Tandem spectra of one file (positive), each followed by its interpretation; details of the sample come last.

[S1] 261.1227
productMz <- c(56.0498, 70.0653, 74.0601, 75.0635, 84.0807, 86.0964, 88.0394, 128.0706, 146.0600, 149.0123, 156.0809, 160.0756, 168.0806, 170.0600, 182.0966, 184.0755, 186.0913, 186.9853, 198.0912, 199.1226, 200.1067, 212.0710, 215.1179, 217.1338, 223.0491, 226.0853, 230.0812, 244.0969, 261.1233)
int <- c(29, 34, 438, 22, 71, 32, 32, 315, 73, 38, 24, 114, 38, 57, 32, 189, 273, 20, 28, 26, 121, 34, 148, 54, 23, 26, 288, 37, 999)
label <- c("C3H6N+", "C4H8N+", "C3H8NO+", NA, "C5H10N+", "C5H12N+", "C3H6NO2+", "C6H10NO2+", "C9H8NO+", NA, "C11H10N+", "C10H10NO+", "C12H10N+ (loss of C2H7NO3)", "C11H8NO+ (loss of C3H9NO2)", "C13H12N+ (loss of CH5NO3)", "C12H10NO+ (loss of C2H7NO2)", "C12H12NO+ (loss of C2H5NO2)", NA, "C13H12NO+ (loss of CH5NO2)", "C13H15N2+ (loss of CH2O3)", "C13H14NO+ (loss of CH3NO2)", "C13H10NO2+ (loss of CH7NO)", "C13H15N2O+ (loss of CH2O2)", "C13H17N2O+ (loss of CO2)", NA, "C14H12NO2+ (loss of H2O + NH3)", "C13H12NO3+ (loss of CH5N)", "C14H14NO3+ (loss of NH3)", "C14H17N2O3+ (precursor)")
Annotation: Best formula C14H16N2O3 as [M+H]+; not identified further. RT = 183 s

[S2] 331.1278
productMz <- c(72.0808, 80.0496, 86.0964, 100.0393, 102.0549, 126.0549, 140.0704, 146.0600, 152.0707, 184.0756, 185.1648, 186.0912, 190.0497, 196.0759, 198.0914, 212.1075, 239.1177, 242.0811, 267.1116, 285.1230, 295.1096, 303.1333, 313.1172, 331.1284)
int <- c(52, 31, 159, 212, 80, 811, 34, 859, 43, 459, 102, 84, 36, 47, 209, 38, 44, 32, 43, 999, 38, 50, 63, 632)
label <- c("C4H10N+", NA, "C5H12N+", "C4H6NO2+", "C4H8NO2+", "C6H8NO2+", NA, "C9H8NO+", "C8H10NO2+", "C12H10NO+", NA, "C12H12NO+", NA, "C13H10NO+", "C13H12NO+", NA, "C15H15N2O+ (loss of C2H4O4)", NA, "C16H15N2O2+ (loss of CH2O2 + H2O)", "C16H17N2O3+ (loss of CH2O2)", NA, "C16H19N2O4+ (loss of CO)", "C17H17N2O4+ (loss of H2O)", "C17H19N2O5+ (precursor)")
Annotation: Formula only (level 4): C17H18N2O5, [M+H]+. RT = 184 s

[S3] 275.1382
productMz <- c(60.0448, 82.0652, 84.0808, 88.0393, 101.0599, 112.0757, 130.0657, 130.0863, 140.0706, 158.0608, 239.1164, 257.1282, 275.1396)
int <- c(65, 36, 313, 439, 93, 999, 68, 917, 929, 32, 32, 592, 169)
label <- c("C2H6NO+", NA, "C5H10N+", "C3H6NO2+", "C5H9O2+", "C6H10NO+", "C9H8N+", "C6H12NO2+", "C7H10NO2+", NA, NA, "C15H17N2O2+ (loss of H2O)", "C15H19N2O3+ (precursor)")
Annotation: Ion C15H19N2O3+, likely [M+H]+ of C15H18N2O3; structure open. Estimated probability 0.95. RT = 188 s.
Candidates for C15H18N2O3 [M+H]+, with the chance of each: O=C(O)CCCCNCC(=O)c1c[nH]c2ccccc12 (in silico) (0.10) | none of these (0.90)

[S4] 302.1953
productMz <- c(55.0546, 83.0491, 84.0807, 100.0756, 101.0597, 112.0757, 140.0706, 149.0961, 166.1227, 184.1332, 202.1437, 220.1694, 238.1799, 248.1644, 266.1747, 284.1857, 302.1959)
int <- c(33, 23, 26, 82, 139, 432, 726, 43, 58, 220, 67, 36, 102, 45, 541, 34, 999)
label <- c("C4H7+", NA, NA, "C5H10NO+", "C5H9O2+", "C6H10NO+", "C7H10NO2+", "C10H13O+", "C10H16NO+", "C10H18NO2+", "C10H20NO3+", "C14H22NO+ (loss of CH6O4)", "C14H24NO2+ (loss of CH2O2 + H2O)", "C15H22NO2+ (loss of 3 H2O)", "C15H24NO3+ (loss of 2 H2O)", "C15H26NO4+ (loss of H2O)", "C15H28NO5+ (precursor)")
Annotation: Ion C15H28NO5+, likely [M+H]+ of C15H27NO5; structure open. Estimated probability 0.92. RT = 188 s

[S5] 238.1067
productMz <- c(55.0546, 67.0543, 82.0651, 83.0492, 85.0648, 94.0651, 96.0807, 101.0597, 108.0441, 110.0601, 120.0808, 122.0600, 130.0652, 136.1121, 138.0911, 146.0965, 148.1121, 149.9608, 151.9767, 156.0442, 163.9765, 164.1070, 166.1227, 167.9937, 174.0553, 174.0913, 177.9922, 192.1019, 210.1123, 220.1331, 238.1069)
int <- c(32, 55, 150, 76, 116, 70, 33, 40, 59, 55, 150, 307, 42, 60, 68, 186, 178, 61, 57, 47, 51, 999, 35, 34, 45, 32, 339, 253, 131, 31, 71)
label <- c(NA, "C5H7+", "C5H8N+", "C5H7O+", "C5H9O+", "C6H8N+", NA, "C5H9O2+", "C6H6NO+", "C6H8NO+", "C8H10N+", "C7H8NO+", "C9H8N+", "C9H14N+", "C8H12NO+", "C10H12N+ (loss of C2H4O4)", "C10H14N+ (loss of C2H2O4)", NA, NA, "C10H6NO+ (loss of C2H10O3)", NA, "C10H14NO+ (loss of C2H2O3)", NA, NA, "C10H8NO2+ (loss of C2H8O2)", NA, NA, "C11H14NO2+ (loss of CH2O2)", "C11H16NO3+ (loss of CO)", NA, "C12H16NO4+ (precursor)")
Annotation: The ion is C12H16NO4+. Estimated probability 0.99. RT = 189 s.
Candidates for C12H15NO4 [M+H]+, with the chance of each: Cc1ccc(C=O)n1CCCCC(=O)C(=O)O (in silico) (0.09) | CC1OC(=O)C(n2c(C=O)ccc2CO)C1C (0.03) | none of these (0.88)

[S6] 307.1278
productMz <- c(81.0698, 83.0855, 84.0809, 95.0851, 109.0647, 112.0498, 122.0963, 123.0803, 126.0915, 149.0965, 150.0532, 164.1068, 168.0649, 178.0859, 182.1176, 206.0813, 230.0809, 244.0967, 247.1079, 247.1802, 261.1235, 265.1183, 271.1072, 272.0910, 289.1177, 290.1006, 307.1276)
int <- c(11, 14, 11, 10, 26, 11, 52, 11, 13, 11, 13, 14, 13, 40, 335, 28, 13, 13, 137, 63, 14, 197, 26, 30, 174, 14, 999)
label <- c(NA, "C6H11+", NA, NA, "C7H9O+", NA, "C8H12N+", NA, NA, NA, NA, "C10H14NO+", NA, "C10H12NO2+", "C10H16NO2+", "C11H12NO3+", NA, "C14H14NO3+ (loss of CH5NO2)", "C13H15N2O3+ (loss of C2H4O2)", NA, "C14H17N2O3+ (loss of CH2O2)", "C13H17N2O4+ (loss of C2H2O)", "C15H15N2O3+ (loss of 2 H2O)", "C15H14NO4+ (loss of H2O + NH3)", "C15H17N2O4+ (loss of H2O)", NA, "C15H19N2O5+ (precursor)")
Annotation: The ion is C15H19N2O5+. Estimated probability 0.98. RT = 190 s

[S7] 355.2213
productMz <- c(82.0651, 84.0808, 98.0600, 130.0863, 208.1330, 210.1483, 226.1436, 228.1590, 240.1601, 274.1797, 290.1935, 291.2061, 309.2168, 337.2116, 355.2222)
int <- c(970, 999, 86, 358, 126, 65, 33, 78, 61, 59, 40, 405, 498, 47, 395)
label <- c("C5H8N+", "C5H10N+", "C5H8NO+", "C6H12NO2+", "C12H18NO2+", "C12H20NO2+", NA, "C12H22NO3+", "C13H22NO3+", "C17H24NO2+ (loss of CH7NO3)", NA, "C17H27N2O2+ (loss of CH2O2 + H2O)", "C17H29N2O3+ (loss of CH2O2)", "C18H29N2O4+ (loss of H2O)", "C18H31N2O5+ (precursor)")
Annotation: Best ion formula, uncertain: C18H31N2O5+. Another ion of the same compound would help confirm this. Estimated probability 0.83. RT = 196 s

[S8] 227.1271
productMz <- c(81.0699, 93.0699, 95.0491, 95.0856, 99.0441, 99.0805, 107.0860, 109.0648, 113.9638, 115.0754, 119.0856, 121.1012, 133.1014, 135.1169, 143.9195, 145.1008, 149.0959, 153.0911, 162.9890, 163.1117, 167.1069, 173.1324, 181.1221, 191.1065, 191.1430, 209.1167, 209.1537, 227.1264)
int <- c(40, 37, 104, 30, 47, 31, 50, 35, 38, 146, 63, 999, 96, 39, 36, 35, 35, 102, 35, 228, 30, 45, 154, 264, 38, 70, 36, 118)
label <- c("C6H9+", NA, "C6H7O+", NA, "C5H7O2+", NA, "C8H11+", NA, NA, "C6H11O2+", "C9H11+", "C9H13+", "C10H13+ (loss of C2H6O4)", NA, NA, NA, NA, "C9H13O2+ (loss of C3H6O2)", NA, "C11H15O+ (loss of CH2O2 + H2O)", NA, NA, "C11H17O2+ (loss of CH2O2)", "C12H15O2+ (loss of 2 H2O)", NA, "C12H17O3+ (loss of H2O)", NA, "C12H19O4+ (precursor)")
Annotation: The ion is C12H19O4+. Estimated probability 1.00. RT = 199 s

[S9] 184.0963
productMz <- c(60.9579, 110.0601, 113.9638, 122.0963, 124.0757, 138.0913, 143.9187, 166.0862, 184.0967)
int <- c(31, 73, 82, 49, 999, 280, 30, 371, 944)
label <- c(NA, "C6H8NO+ (loss of C3H6O2)", NA, "C8H12N+ (loss of CH2O3)", "C7H10NO+ (loss of C2H4O2)", "C8H12NO+ (loss of CH2O2)", NA, "C9H12NO2+ (loss of H2O)", "C9H14NO3+ (precursor)")
Annotation: Ion C9H14NO3+, likely [M+H]+ of C9H13NO3; structure open. Estimated probability 0.91. RT = 199 s.
Candidates for C9H13NO3 [M+H]+, with the chance of each: CC1(C)OC(=O)C2C(=O)NCCC21 (0.07) | O=C(O)CC12CCCN1C(=O)CC2 (in silico) (0.04) | none of these (0.89)

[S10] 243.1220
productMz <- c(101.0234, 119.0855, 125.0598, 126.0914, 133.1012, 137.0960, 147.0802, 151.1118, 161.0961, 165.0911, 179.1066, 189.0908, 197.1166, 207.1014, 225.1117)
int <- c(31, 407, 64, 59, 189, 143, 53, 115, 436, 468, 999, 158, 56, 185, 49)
label <- c(NA, "C9H11+", "C7H9O2+", NA, "C10H13+", "C9H13O+", "C10H11O+ (loss of C2H8O4)", "C10H15O+ (loss of C2H4O4)", "C11H13O+ (loss of CH6O4)", "C10H13O2+ (loss of C2H6O3)", "C11H15O2+ (loss of CH2O2 + H2O)", "C12H13O2+ (loss of 3 H2O)", "C11H17O3+ (loss of CH2O2)", "C12H15O3+ (loss of 2 H2O)", "C12H17O4+ (loss of H2O)")
Annotation: Ion C12H19O5+, likely [M+H]+ of C12H18O5; structure open. Estimated probability 0.88. RT = 206 s

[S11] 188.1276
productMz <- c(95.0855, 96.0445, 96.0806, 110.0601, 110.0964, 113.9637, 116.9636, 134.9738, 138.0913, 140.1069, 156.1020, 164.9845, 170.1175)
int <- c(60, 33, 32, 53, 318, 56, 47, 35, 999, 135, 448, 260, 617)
label <- c("C7H11+ (loss of C2H7NO3)", NA, NA, "C6H8NO+ (loss of C3H10O2)", "C7H12N+ (loss of C2H6O3)", NA, NA, NA, "C8H12NO+ (loss of CH6O2)", "C8H14NO+ (loss of CH4O2)", "C8H14NO2+ (loss of CH4O)", NA, "C9H16NO2+ (loss of H2O)")
Annotation: Ion C9H18NO3+, likely [M+H]+ of C9H17NO3; structure open. Estimated probability 0.87. RT = 207 s

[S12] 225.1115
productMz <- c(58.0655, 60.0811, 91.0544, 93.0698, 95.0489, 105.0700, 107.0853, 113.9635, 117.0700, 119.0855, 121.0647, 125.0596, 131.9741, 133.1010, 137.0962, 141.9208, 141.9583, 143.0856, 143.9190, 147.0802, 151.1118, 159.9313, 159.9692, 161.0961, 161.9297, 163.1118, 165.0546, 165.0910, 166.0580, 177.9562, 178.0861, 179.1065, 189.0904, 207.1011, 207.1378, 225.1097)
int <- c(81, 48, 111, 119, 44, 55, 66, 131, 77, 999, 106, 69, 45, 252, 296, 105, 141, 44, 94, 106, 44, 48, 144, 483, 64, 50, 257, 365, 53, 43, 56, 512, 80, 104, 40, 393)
label <- c(NA, NA, "C7H7+", "C7H9+", "C6H7O+", "C8H9+", "C8H11+", NA, "C9H9+", "C9H11+", "C8H9O+", "C7H9O2+", NA, "C10H13+ (loss of C2H4O4)", "C9H13O+ (loss of C3H4O3)", NA, NA, "C11H11+ (loss of CH6O4)", NA, "C10H11O+ (loss of C2H6O3)", "C10H15O+ (loss of C2H2O3)", NA, NA, "C11H13O+ (loss of CH2O2 + H2O)", NA, "C11H15O+ (loss of CH2O3)", "C9H9O3+ (loss of C3H8O)", "C10H13O2+ (loss of C2H4O2)", NA, NA, NA, "C11H15O2+ (loss of CH2O2)", "C12H13O2+ (loss of 2 H2O)", "C12H15O3+ (loss of H2O)", NA, "C12H17O4+ (precursor)")
Annotation: Ion C12H17O4+, likely [M+H]+ of C12H16O4; structure open. Estimated probability 0.70. RT = 207 s

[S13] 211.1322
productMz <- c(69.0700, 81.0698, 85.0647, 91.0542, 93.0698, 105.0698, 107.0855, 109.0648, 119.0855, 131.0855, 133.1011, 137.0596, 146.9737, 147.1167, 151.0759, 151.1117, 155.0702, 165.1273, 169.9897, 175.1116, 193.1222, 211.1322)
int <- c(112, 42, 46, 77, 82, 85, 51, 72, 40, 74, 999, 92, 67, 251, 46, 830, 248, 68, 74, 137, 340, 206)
label <- c("C5H9+ (piece *CC=CCC)", "C6H9+", "C5H9O+", "C7H7+", "C7H9+", "C8H9+", "C8H11+", "C7H9O+", "C9H11+ (loss of C3H8O3)", "C10H11+ (loss of C2H8O3)", "C10H13+ (loss of C2H6O3)", "C8H9O2+ (loss of C4H10O)", NA, "C11H15+ (loss of CH2O2 + H2O)", "C9H11O2+ (loss of C3H8O)", "C10H15O+ (piece *C1CCC(=O)C1CC=CCC)", "C8H11O3+ (piece *CC1C(=O)CCC1CC(=O)O)", "C11H17O+ (loss of CH2O2)", NA, "C12H15O+ (loss of 2 H2O)", "C12H17O2+ (loss of H2O)", "C12H19O3+ (precursor)")
Annotation: C12H18O3, seen as [M+H]+. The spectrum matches Jasmonic acid, CCC=CCC1C(=O)CCC1CC(=O)O (MSI level 2). RT = 207 s

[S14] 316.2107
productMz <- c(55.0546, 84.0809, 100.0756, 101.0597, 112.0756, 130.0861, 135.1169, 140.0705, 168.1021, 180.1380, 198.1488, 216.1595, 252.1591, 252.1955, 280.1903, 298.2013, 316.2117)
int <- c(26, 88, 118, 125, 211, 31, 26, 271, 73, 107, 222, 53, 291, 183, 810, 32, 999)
label <- c(NA, "C5H10N+", "C5H10NO+", "C5H9O2+", "C6H10NO+", NA, NA, "C7H10NO2+", "C9H14NO2+", "C11H18NO+", "C11H20NO2+", "C11H22NO3+", "C14H22NO3+ (loss of C2H8O2)", "C15H26NO2+ (loss of CH2O2 + H2O)", "C16H26NO3+ (loss of 2 H2O)", NA, "C16H30NO5+ (precursor)")
Annotation: Ion C16H30NO5+, likely [M+H]+ of C16H29NO5; structure open. Estimated probability 0.82. RT = 208 s

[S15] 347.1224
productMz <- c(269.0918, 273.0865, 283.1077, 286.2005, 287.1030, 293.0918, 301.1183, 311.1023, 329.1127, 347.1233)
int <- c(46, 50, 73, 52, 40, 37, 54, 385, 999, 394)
label <- c("C15H13N2O3+ (loss of C2H6O3)", "C14H13N2O4+ (loss of C3H6O2)", "C16H15N2O3+ (loss of CH2O2 + H2O)", NA, NA, NA, "C16H17N2O4+ (loss of CH2O2)", "C17H15N2O4+ (loss of 2 H2O)", "C17H17N2O5+ (loss of H2O)", "C17H19N2O6+ (precursor)")
Annotation: Ion C17H19N2O6+, likely [M+H]+ of C17H18N2O6; structure open. Estimated probability 0.88. RT = 209 s.
Candidates for C17H18N2O6 [M+H]+, with the chance of each: O=Cc1cc(CCC(=O)O)c(Cc2[nH]c(C=O)cc2CCC(=O)O)[nH]1 (0.21) | none of these (0.79)

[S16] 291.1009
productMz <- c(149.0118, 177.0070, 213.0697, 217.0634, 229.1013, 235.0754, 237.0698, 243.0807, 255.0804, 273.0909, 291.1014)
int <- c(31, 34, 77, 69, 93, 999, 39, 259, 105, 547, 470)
label <- c(NA, NA, "C17H9+ (loss of C2H6O3)", NA, "C18H13+ (loss of CH2O3)", "C16H11O2+ (loss of C3H4O)", NA, "C18H11O+ (loss of CH4O2)", "C19H11O+ (loss of 2 H2O)", "C19H13O2+ (loss of H2O)", "C19H15O3+ (precursor)")
Annotation: Formula only (level 4): ion C19H15O3+; adduct uncertain. RT = 209 s

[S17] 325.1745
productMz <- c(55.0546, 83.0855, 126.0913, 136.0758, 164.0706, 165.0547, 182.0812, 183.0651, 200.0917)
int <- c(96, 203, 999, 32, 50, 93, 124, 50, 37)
label <- c("C4H7+", "C6H11+", "C7H12NO+", NA, "C9H10NO2+", "C9H9O3+", "C9H12NO3+", "C9H11O4+", NA)
Annotation: Best ion formula, uncertain: C16H25N2O5+. Estimated probability 0.58. RT = 211 s

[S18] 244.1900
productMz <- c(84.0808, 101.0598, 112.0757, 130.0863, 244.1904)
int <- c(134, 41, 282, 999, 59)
label <- c("C5H10N+", "C5H9O2+", "C6H10NO+", "C6H12NO2+", "C13H26NO3+ (precursor)")
Annotation: Ion C13H26NO3+, likely [M+H]+ of C13H25NO3; structure open. Estimated probability 0.91. RT = 214 s

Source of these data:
Sample origin: Gorilla gorilla
Instrument: Q Exactive
Method: LC-MS/MS, Q Exactive, DDA
Extract: 50% methanol
Material: feces
Title: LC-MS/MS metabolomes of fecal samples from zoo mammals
Tags: Feces
Repository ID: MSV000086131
